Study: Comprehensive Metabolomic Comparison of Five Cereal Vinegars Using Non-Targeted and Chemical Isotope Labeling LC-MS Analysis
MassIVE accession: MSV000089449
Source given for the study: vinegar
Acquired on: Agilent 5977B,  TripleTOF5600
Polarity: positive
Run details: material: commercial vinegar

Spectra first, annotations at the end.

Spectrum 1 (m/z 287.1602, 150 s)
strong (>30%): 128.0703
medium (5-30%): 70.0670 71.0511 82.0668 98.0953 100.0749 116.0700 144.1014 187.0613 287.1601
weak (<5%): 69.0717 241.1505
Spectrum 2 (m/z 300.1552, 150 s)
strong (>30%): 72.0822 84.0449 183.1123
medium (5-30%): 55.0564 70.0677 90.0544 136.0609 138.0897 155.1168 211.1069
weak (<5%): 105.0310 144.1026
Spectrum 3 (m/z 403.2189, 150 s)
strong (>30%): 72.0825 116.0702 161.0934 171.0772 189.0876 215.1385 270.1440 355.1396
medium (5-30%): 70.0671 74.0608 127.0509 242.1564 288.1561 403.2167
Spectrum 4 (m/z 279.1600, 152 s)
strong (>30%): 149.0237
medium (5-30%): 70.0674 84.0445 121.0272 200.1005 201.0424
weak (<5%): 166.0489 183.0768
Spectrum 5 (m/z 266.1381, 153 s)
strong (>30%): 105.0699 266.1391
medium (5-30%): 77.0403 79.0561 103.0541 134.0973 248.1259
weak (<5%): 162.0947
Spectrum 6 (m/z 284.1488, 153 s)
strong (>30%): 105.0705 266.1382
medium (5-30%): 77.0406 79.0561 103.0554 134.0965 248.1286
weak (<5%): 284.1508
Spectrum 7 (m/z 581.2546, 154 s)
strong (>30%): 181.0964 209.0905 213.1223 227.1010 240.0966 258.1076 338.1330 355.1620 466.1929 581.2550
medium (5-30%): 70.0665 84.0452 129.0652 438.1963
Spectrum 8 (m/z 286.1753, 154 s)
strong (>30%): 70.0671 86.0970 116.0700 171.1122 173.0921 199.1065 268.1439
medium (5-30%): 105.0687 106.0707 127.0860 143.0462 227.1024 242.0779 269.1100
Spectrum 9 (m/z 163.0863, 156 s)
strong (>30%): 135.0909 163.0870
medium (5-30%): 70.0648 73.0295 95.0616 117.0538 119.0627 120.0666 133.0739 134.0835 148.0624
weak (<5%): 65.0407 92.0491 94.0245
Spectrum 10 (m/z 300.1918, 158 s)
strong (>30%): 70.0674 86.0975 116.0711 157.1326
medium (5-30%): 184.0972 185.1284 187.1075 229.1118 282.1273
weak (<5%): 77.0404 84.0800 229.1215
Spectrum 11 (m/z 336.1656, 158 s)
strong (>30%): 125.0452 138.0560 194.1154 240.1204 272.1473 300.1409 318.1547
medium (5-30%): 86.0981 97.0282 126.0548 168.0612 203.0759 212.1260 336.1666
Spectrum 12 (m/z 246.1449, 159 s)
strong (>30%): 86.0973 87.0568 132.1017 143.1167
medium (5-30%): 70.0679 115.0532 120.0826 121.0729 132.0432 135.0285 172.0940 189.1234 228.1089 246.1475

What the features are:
1 (287.1602): C13H23N2O5+; most likely C13H22N2O5 as [M+H]+. No structure assigned. Likely class: Carboxylic acids and derivatives.
Annotated peaks: 287.1601 = precursor; 187.0613 = C8H11O5+; 144.1014 = C7H14NO2+; 128.0703 = C6H10NO2+; 116.0700 = C5H10NO2+; 100.0749 = C5H10NO+; 98.0953 = C6H12N+
2 (300.1552): The ion is C13H22N3O5+. Confidence 0.99.
Annotated peaks: 211.1069 = C10H15N2O3+ loss of C3H7NO2; 183.1123 = C9H15N2O2+; 155.1168 = C8H15N2O+; 144.1026 = C7H14NO2+; 136.0609 = C4H10NO4+; 90.0544 = C3H8NO2+; 84.0449 = C4H6NO+
Structure candidates, most likely first: Glu-Val-Ala, CC(NC(=O)C(NC(=O)C(N)CCC(=O)O)C(C)C)C(=O)O as [M+H-H2O]+ 0.07; CC(NC(=O)C(NC(=O)C1CCC(=O)N1)C(C)C)C(=O)O as [M+H]+ (in silico) 0.04; other 0.89
3 (403.2189): C17H31N4O7+; most likely C17H30N4O7 as [M+H]+. No structure assigned.
Annotated peaks: 403.2167 = precursor; 288.1561 = C12H22N3O5+; 270.1440 = C12H20N3O4+; 215.1385 = C10H19N2O3+; 189.0876 = C7H13N2O4+; 171.0772 = C7H11N2O3+; 127.0509 = C5H7N2O2+; 116.0702 = C5H10NO2+; 74.0608 = C3H8NO+
4 (279.1600): C16H23O4+; most likely C16H22O4 as [M+H]+. No structure assigned. Likely class: Benzene and substituted derivatives. Confidence 0.98.
Annotated peaks: 149.0237 = C8H5O3+
Structure candidates for C16H22O4 [M+H]+, most likely first: Octyl hydrogen phthalate, CCCCCCCCOC(=O)c1ccccc1C(=O)O 0.46; 2-(2-methylheptoxycarbonyl)benzoic acid, CCCCCC(C)COC(=O)c1ccccc1C(=O)O 0.06; Diisobutyl phthalate, CC(C)COC(=O)c1ccccc1C(=O)OCC(C)C 0.04; Dibutyl phthalate, CCCCOC(=O)c1ccccc1C(=O)OCCCC 0.04; 2-(5-methylheptoxycarbonyl)benzoic acid, CCC(C)CCCCOC(=O)c1ccccc1C(=O)O 0.03; other 0.37
5 (266.1381): The ion is C14H20NO4+. Confidence 1.00.
Annotated peaks: 266.1391 = precursor; 134.0973 = C9H12N+; 105.0699 = C8H9+; 103.0541 = C8H7+
Structure candidates for C14H21NO5 [M+H-H2O]+, most likely first: 3,4,5,6-tetrahydroxy-2-(2-phenylethylamino)hexanal, O=CC(NCCc1ccccc1)C(O)C(O)C(O)CO 0.11; other 0.89
6 (284.1488): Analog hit: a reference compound | OCC(O)C(O)C(O)CNCCc1ccccc1 | [M+H]+ | delta +27.9949 | +CO. 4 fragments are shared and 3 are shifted. So [M+H]+ of C14H21NO5. The scaffold is a hypothesis.
Annotated peaks: 284.1508 = precursor; 266.1382 = C14H20NO4+ loss of H2O; 248.1286 = C14H18NO3+ loss of 2 H2O; 134.0965 = C9H12N+; 105.0705 = C8H9+
7 (581.2546): C25H37N6O10+; most likely C25H36N6O10 as [M+H]+. No structure assigned. Confidence 0.98.
Annotated peaks: 581.2550 = precursor; 466.1929 = C20H28N5O8+; 438.1963 = C19H28N5O7+; 258.1076 = C10H16N3O5+; 181.0964 = C9H13N2O2+; 129.0652 = C5H9N2O2+; 84.0452 = C4H6NO+
8 (286.1753): C13H24N3O4+; most likely C13H23N3O4 as [M+H]+. No structure assigned.
Annotated peaks: 268.1439 = C13H20N2O4+•; 227.1024 = C10H15N2O4+ loss of C3H9N; 199.1065 = C9H15N2O3+ loss of C4H9NO; 173.0921 = C7H13N2O3+; 171.1122 = C8H15N2O2+; 143.0462 = C5H7N2O3+; 127.0860 = C6H11N2O+; 116.0700 = C5H10NO2+; 105.0687 = C8H9+; 86.0970 = C5H12N+
Structure candidates for C13H23N3O4 [M+H]+, most likely first: CC(C)CC(N)C(=O)NCC(=O)N1CCCC1C(=O)O 0.20; Ile-Gly-Pro, CCC(C)C(N)C(=O)NCC(=O)N1CCCC1C(=O)O 0.17; Leu-Pro-Gly, CC(C)CC(N)C(=O)N1CCCC1C(=O)NCC(=O)O 0.04; other 0.59
9 (163.0863): C9H11N2O+; most likely C9H10N2O as [M+H]+. No structure assigned. Confidence 0.98.
Annotated peaks: 163.0870 = precursor; 135.0909 = C8H11N2+ loss of CO; 134.0835 = C8H10N2+•; 95.0616 = C5H7N2+ loss of C4H4O; 92.0491 = C6H6N+ loss of C3H5NO; 70.0648 = C4H8N+ loss of C5H3NO
Structure candidates for C9H10N2O [M+H]+, most likely first: 2-(furan-2-yl)-4,5-dimethyl-1H-imidazole, Cc1nc(-c2ccco2)[nH]c1C 0.29; other 0.71
10 (300.1918): C14H26N3O4+; most likely C14H25N3O4 as [M+H]+. No structure assigned.
Annotated peaks: 187.1075 = C8H15N2O3+; 185.1284 = C9H17N2O2+; 184.0972 = C9H14NO3+; 157.1326 = C8H17N2O+; 116.0711 = C5H10NO2+; 86.0975 = C5H12N+; 84.0800 = C5H10N+
Structure candidates for C14H25N3O4 [M+H]+, most likely first: Ala-Ile-Pro, CCC(C)C(NC(=O)C(C)N)C(=O)N1CCCC1C(=O)O 0.11; Ala-Leu-Pro, CC(C)CC(NC(=O)C(C)N)C(=O)N1CCCC1C(=O)O 0.09; other 0.80
11 (336.1656): C14H26NO8+; most likely C14H25NO8 as [M+H]+. No structure assigned. Likely class: Carboxylic acids and derivatives. Confidence 0.97.
Annotated peaks: 336.1666 = precursor; 318.1547 = C14H24NO7+ loss of H2O; 272.1473 = C13H22NO5+ loss of CH2O2 + H2O; 138.0560 = C7H8NO2+; 126.0548 = C6H8NO2+; 125.0452 = C3H9O5+; 97.0282 = C5H5O2+
12 (246.1449): The ion is C10H20N3O4+.
Annotated peaks: 246.1475 = precursor; 189.1234 = C8H17N2O3+ loss of C2H3NO; 143.1167 = C7H15N2O+; 132.1017 = C6H14NO2+; 132.0432 = C8H6NO+; 115.0532 = C9H7+; 86.0973 = C5H12N+
